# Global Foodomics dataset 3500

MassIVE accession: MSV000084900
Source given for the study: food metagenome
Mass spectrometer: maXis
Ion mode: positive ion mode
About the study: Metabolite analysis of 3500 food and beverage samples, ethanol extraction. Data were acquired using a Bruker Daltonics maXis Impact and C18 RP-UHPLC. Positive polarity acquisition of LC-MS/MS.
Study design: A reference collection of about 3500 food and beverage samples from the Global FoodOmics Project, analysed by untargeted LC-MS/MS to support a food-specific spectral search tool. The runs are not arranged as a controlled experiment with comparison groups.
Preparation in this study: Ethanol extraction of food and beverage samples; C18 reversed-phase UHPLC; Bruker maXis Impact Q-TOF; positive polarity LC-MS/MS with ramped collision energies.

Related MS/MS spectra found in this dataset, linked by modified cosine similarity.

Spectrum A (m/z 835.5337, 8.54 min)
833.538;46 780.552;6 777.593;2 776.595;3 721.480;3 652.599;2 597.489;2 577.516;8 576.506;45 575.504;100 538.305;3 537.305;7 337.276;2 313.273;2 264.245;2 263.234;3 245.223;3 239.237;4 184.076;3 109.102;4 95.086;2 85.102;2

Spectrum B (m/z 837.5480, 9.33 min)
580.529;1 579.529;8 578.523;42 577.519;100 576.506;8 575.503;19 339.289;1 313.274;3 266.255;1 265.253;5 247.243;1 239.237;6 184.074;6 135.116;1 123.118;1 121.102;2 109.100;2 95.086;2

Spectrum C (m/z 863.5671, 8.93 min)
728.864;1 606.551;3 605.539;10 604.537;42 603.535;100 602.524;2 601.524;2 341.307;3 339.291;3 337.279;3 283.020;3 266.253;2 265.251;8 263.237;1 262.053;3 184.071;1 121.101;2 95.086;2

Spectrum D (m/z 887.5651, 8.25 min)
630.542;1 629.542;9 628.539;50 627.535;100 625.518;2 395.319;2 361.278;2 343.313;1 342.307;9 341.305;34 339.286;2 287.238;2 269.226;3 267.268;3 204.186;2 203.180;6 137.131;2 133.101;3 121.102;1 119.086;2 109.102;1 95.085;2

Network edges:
C vs B: delta m/z 26.019, +C2H2
B vs A: delta m/z 2.014, +H2
D vs C: delta m/z 23.998, +C2

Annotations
B: Peaks explained: 577.519 C37H69O4+, 575.503 C37H67O4+. Ion C43H82O13P+, likely [M+H]+ of C43H81O13P; structure open. Class: Glycerophospholipids. Estimated probability 0.99.
C: Ion C45H84O13P+, likely [M+H]+ of C45H83O13P; structure open. Class: Glycerophospholipids. Estimated probability 0.97.
A: Lipid PI 34:2 (C43H79O13P, [M+H]+); chains and positions are not fixed. This ion alone may not settle the call. Estimated probability 0.92.
D: Fragment formulas: 627.535 C41H71O4+, 341.305 C21H41O3+, 203.180 C15H23+. Ion C47H84O13P+, likely [M+H]+ of C47H83O13P; structure open. Class: Glycerophospholipids. Estimated probability 0.99.
